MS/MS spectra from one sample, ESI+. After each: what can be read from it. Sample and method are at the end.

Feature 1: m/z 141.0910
55.0184 (8, C3H3O+ (C5H10O lost)), 72.9375 (9), 81.0701 (5, C6H9+ (C2H4O2 lost)), 90.9478 (6), 95.0492 (5, C6H7O+ (C2H6O lost)), 95.0856 (8, C7H11+ (CH2O2 lost)), 97.0649 (100, C6H9O+ (C2H4O lost)), 113.9637 (25), 131.9743 (12), 141.0910 (5, C8H13O2+ (precursor))
Call: Ion formula C8H13O2+; adduct and structure open. (p = 0.99). Elutes at 36 s.

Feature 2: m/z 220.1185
60.0449 (17, C2H6NO+), 90.0551 (100, C3H8NO2+), 116.0342 (18, C4H6NO3+), 124.0758 (12, C7H10NO+ (C2H8O4 lost)), 132.1019 (12, C6H14NO2+ (C3H4O3 lost)), 175.0869 (12), 184.0971 (24, C9H14NO3+ (2 H2O lost)), 185.0811 (12, C9H13O4+ (H2O + NH3 lost)), 202.1081 (32, C9H16NO4+ (H2O lost)), 220.1173 (35, C9H18NO5+ (precursor))
Call: Ion formula C9H18NO5+; adduct and structure open. (p = 1.00). Elutes at 37 s.

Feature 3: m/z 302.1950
81.0701 (7, C6H9+), 85.0285 (9, C4H5O2+), 102.0915 (100, C5H12NO+), 123.1169 (30, C9H15+), 125.0706 (7), 145.0493 (7, C6H9O4+), 162.0757 (7, C6H12NO4+), 202.1071 (28, C9H16NO4+), 207.0174 (7), 302.1951 (87, C15H28NO5+ (precursor))
Call: Ion C15H28NO5+, likely [M+H]+ of C15H27NO5; structure open. (p = 0.96). Elutes at 40 s.
Candidates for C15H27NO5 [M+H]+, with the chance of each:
- CC1(C)CC(O)CC(C)(C)N1CCOC(=O)CCC(=O)O: 30%
- CC1(C)CC(OC(=O)CCC(=O)O)CC(C)(C)N1CCO: 30%
- something else: 40%

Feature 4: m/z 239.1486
89.0599 (100, C4H9O2+), 91.0545 (3), 107.0702 (3), 109.0651 (3), 133.0860 (38), 176.1265 (3), 177.1120 (3), 179.0683 (6), 221.0790 (3), 239.1497 (7, C10H23O6+ (precursor))
Call: Ion formula C10H23O6+; adduct and structure open. Likely class: Organooxygen compounds. May be an in-source fragment. (p = 1.00). Elutes at 40 s.

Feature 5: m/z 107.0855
56.9653 (17), 67.0547 (6, C5H7+ (C3H4 lost)), 79.0545 (91, C6H7+ (C2H4 lost)), 87.0041 (12), 91.0226 (7), 91.0544 (100, C7H7+ (CH4 lost)), 95.0491 (12), 97.0077 (6), 105.0700 (44), 107.0856 (85, C8H11+ (precursor))
Call: Ion formula C8H11+; adduct and structure open. May be an in-source fragment. (p = 1.00). Elutes at 48 s.

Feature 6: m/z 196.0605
112.0393 (2), 120.0445 (28, C7H6NO+ (C2H4O3 lost)), 121.0285 (100, C7H5O2+ (C2H5NO2 lost)), 122.0312 (3), 140.0343 (11, C6H6NO3+ (C3H4O lost)), 140.0455 (2), 150.0075 (3), 151.0502 (7)
Call: Ion C9H10NO4+, likely [M+H]+ of C9H9NO4; structure open. (p = 0.99). Elutes at 50 s.
Candidates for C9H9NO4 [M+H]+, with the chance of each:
- Salicyluric acid, O=C(O)CNC(=O)c1ccccc1O: 6%
- m-Hydroxyhippuric acid, O=C(O)CNC(=O)c1cccc(O)c1: 4%
- 4-Hydroxyhippuric acid, O=C(O)CNC(=O)c1ccc(O)cc1: 4%
- something else: 86%

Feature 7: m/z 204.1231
81.0701 (38, C6H9+), 99.0805 (15), 109.0649 (43), 111.0440 (10, C6H7O2+ (C3H11NO2 lost)), 123.0805 (16), 127.0754 (28, C7H11O2+ (C2H7NO2 lost)), 141.0911 (100, C8H13O2+ (CH5NO2 lost)), 151.0757 (16, C9H11O2+ (2 H2O + NH3 lost)), 169.0862 (82, C9H13O3+ (H2O + NH3 lost)), 187.0968 (38, C9H15O4+ (NH3 lost))
Call: Level 3: related to the [M+NH4]+ ion of gamma-Octanolactone, CCCCC1CCC(=O)O1, with +CO2 (+43.9898 Da). (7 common, 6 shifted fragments) Ion C9H18NO4+, neutral C9H14O4. The formula is firmer than the structure. Elutes at 51 s.

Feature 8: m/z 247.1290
70.0292 (31, C3H4NO+), 70.0656 (5, C4H8N+), 74.0240 (17, C2H4NO2+), 86.0966 (100, C5H12N+), 88.0395 (7, C3H6NO2+), 132.1020 (42, C6H14NO2+), 155.1180 (10, C8H15N2O+ (C2H4O4 lost)), 201.1235 (77, C9H17N2O3+ (CH2O2 lost)), 218.0780 (3), 247.1293 (20, C10H19N2O5+ (precursor))
Call: Ion C10H19N2O5+, likely [M+H]+ of C10H18N2O5; structure open. (p = 0.99). Elutes at 52 s.
Candidates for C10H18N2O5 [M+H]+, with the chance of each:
- beta-Aspartylleucine, CC(C)CC(NC(=O)CC(N)C(=O)O)C(=O)O: 43%
- Asp-Ile, CCC(C)C(NC(=O)C(N)CC(=O)O)C(=O)O: 3%
- something else: 54%

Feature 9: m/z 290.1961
85.0286 (44, C4H5O2+), 86.0966 (21, C5H12N+), 122.0270 (60), 123.0440 (25, C7H7O2+), 127.0391 (100, C6H7O3+), 129.0550 (21, C6H9O3+), 132.1020 (18, C6H14NO2+), 139.0391 (38, C7H7O3+), 164.0376 (32), 201.0223 (31)
Call: acylcarnitine; CAR 7:0;O; C14H27NO5; [M+H]+. The places of the oxygens and of any double bond are not determined. Elutes at 54 s.

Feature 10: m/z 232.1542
60.0813 (12, C3H10N+), 72.0812 (20, C4H10N+), 85.0286 (100, C4H5O2+), 86.0966 (17, C5H12N+), 97.0648 (4, C6H9O+), 99.0441 (5, C5H7O2+), 173.0811 (19, C8H13O4+ (C3H9N lost)), 197.0814 (5), 209.0408 (4), 232.1545 (41, C11H22NO4+ (precursor))
Call: Fragments are those of a acylcarnitine. Mass fits CAR 4:0, C11H21NO4, as [M+H]+. Branching and the place of the chain on the backbone are not determined. Elutes at 55 s.

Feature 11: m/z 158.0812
55.0548 (27, C4H7+), 55.9349 (4), 83.0494 (100, C5H7O+ (C2H5NO2 lost)), 97.0649 (42, C6H9O+ (CH3NO2 lost)), 111.0805 (5), 125.0026 (10), 128.9508 (5), 139.0754 (6), 141.0910 (15), 146.9614 (4)
Call: Ion formula C7H12NO3+; adduct and structure open. (p = 1.00). Elutes at 57 s.

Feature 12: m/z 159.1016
55.0548 (14, C4H7+), 57.0704 (27, C4H9+), 76.0396 (10), 81.0701 (9, C6H9+ (C2H6O3 lost)), 83.0494 (48, C5H7O+ (C3H8O2 lost)), 97.0649 (100, C6H9O+ (C2H6O2 lost)), 113.9638 (16), 123.0805 (8), 131.9743 (8), 141.0910 (38, C8H13O2+ (H2O lost))
Call: Ion formula C8H15O3+; adduct and structure open. (p = 0.99). Elutes at 57 s.

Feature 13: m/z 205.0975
118.0651 (7, C8H8N+ (C3H5NO2 lost)), 129.0547 (8), 132.0807 (4, C9H10N+ (C2H3NO2 lost)), 141.0910 (2), 144.0809 (11, C10H10N+ (CH3NO2 lost)), 146.0601 (74, C9H8NO+ (C2H5NO lost)), 159.0918 (9, C10H11N2+ (CH2O2 lost)), 170.0601 (4, C11H8NO+ (H2O + NH3 lost)), 188.0707 (100, C11H10NO2+ (NH3 lost)), 189.0742 (4)
Call: Neutral formula C11H12N2O2 ([M+H]+); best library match Tryptophan, SMILES NC(Cc1c[nH]c2ccccc12)C(=O)O. The isomer O=C(O)CNCc1c[nH]c2ccccc12 fits about as well. Elutes at 58 s.

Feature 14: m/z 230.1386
70.0655 (18, C4H8N+), 72.0811 (67, C4H10N+), 84.0446 (33, C4H6NO+), 86.0966 (88, C5H12N+), 97.0649 (19, C6H9O+), 116.0707 (100, C5H10NO2+), 118.0863 (24, C5H12NO2+), 130.0500 (23, C5H8NO3+), 133.1013 (22), 183.1132 (51)
Call: Ion C11H20NO4+, likely [M+H]+ of C11H19NO4; structure open. Likely class: Carboxylic acids and derivatives. (p = 0.91). Elutes at 60 s.
Candidates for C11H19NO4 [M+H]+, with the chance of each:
- 3-methyl-2-(5-oxohexanoylamino)butanoic acid, CC(=O)CCCC(=O)NC(C(=O)O)C(C)C: 11%
- something else: 89%

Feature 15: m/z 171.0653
72.0447 (13), 89.0710 (22), 107.0492 (12, C7H7O+ (CH2O2 + H2O lost)), 107.0856 (12), 111.0441 (55, C6H7O2+ (C2H4O2 lost)), 125.0598 (14, C7H9O2+ (CH2O2 lost)), 139.0390 (100, C7H7O3+ (CH4O lost)), 148.9772 (11), 153.0911 (12), 171.0655 (15, C8H11O4+ (precursor))
Call: Ion C8H11O4+, likely [M+H]+ of C8H10O4; structure open. (p = 0.99). Elutes at 64 s.

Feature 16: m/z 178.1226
58.0656 (19, C3H8N+), 59.0734 (2), 81.0700 (2), 91.0543 (11, C7H7+ (C4H9NO lost)), 99.0805 (2, C6H11O+ (C5H5N lost)), 119.0492 (47, C8H7O+ (C3H9N lost)), 131.9743 (2), 142.0946 (2), 147.0443 (2), 178.1228 (100, C11H16NO+ (precursor))
Call: Ion formula C11H16NO+; adduct and structure open. (p = 1.00). Elutes at 67 s.
Candidates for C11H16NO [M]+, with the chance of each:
- (3-formylphenyl)methyl-trimethylazanium, C[N+](C)(C)Cc1cccc(C=O)c1: 30%
- (2-formylphenyl)methyl-trimethylazanium, C[N+](C)(C)Cc1ccccc1C=O: 27%
- trimethyl(phenacyl)azanium, C[N+](C)(C)CC(=O)c1ccccc1: 16%
- (4-formylphenyl)methyl-trimethylazanium, C[N+](C)(C)Cc1ccc(C=O)cc1: 4%
- something else: 23%

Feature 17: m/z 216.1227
95.0494 (31, C6H7O+), 99.0442 (51, C5H7O2+), 101.0598 (26, C5H9O2+), 109.0646 (24, C7H9O+), 135.0804 (30, C9H11O+ (CH7NO3 lost)), 139.0752 (36, C8H11O2+ (C2H7NO2 lost)), 153.0911 (31, C9H13O2+ (CH5NO2 lost)), 163.0753 (28, C10H11O2+ (2 H2O + NH3 lost)), 181.0860 (100, C10H13O3+ (H2O + NH3 lost)), 199.0962 (23, C10H15O4+ (NH3 lost))
Call: Ion formula C10H18NO4+; adduct and structure open. (p = 1.00). Elutes at 67 s.

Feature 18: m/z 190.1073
81.0701 (16, C6H9+), 105.9631 (21), 109.0649 (16, C7H9O+ (CH7NO3 lost)), 111.0442 (30, C6H7O2+ (C2H9NO2 lost)), 127.0756 (24, C7H11O2+ (CH5NO2 lost)), 129.0547 (66, C6H9O3+ (C2H7NO lost)), 137.0598 (88, C8H9O2+ (2 H2O + NH3 lost)), 155.0704 (41, C8H11O3+ (H2O + NH3 lost)), 167.9769 (27), 173.0811 (100, C8H13O4+ (NH3 lost))
Call: Ion C8H16NO4+, likely [M+NH4]+ of C8H12O4; structure open. (p = 0.91). Elutes at 73 s.

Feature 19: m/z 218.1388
99.0442 (29, C5H7O2+), 123.0806 (10), 125.0599 (5, C7H9O2+ (C3H11NO2 lost)), 127.0756 (6, C7H11O2+ (C3H9NO2 lost)), 137.0961 (6, C9H13O+ (CH7NO3 lost)), 141.0911 (6, C8H13O2+ (C2H7NO2 lost)), 155.1069 (14, C9H15O2+ (CH5NO2 lost)), 165.0911 (25, C10H13O2+ (2 H2O + NH3 lost)), 183.1018 (100, C10H15O3+ (H2O + NH3 lost)), 194.9437 (5)
Call: Ion C10H20NO4+, likely [M+NH4]+ of C10H16O4; structure open. (p = 0.99). Elutes at 78 s.
Candidates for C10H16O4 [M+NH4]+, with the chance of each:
- 6,9-dioxo-decanoic acid, CC(=O)CCC(=O)CCCCC(=O)O: 18%
- something else: 82%

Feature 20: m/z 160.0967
57.0704 (68, C4H9+), 72.9375 (7), 76.0396 (100, C2H6NO2+ (C5H8O lost)), 81.0701 (7, C6H9+ (CH5NO3 lost)), 85.0650 (53, C5H9O+ (C2H5NO2 lost)), 97.0649 (11, C6H9O+ (CH5NO2 lost)), 113.9638 (37), 123.0806 (7), 131.9743 (20), 141.0911 (12)
Call: Ion C7H14NO3+, likely [M+H]+ of C7H13NO3; structure open. Likely class: Carboxylic acids and derivatives. (p = 0.95). Elutes at 80 s.
Candidates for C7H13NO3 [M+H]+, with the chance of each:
- Gly-C5:0, CCCCC(=O)NCC(=O)O: 29%
- Isovalerylglycine, CC(C)CC(=O)NCC(=O)O: 15%
- 2-methylbutyrylglycine, CCC(C)C(=O)NCC(=O)O: 5%
- something else: 51%

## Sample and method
Organism or sample type: Homo sapiens
MS platform: Q Exactive
Method: C18 positive ESI, Q Exactive
Material: vagina
Extract: ethanol-water (9:1)
Clinical group: healthy
Title: Amerindians UrbanizationGradient
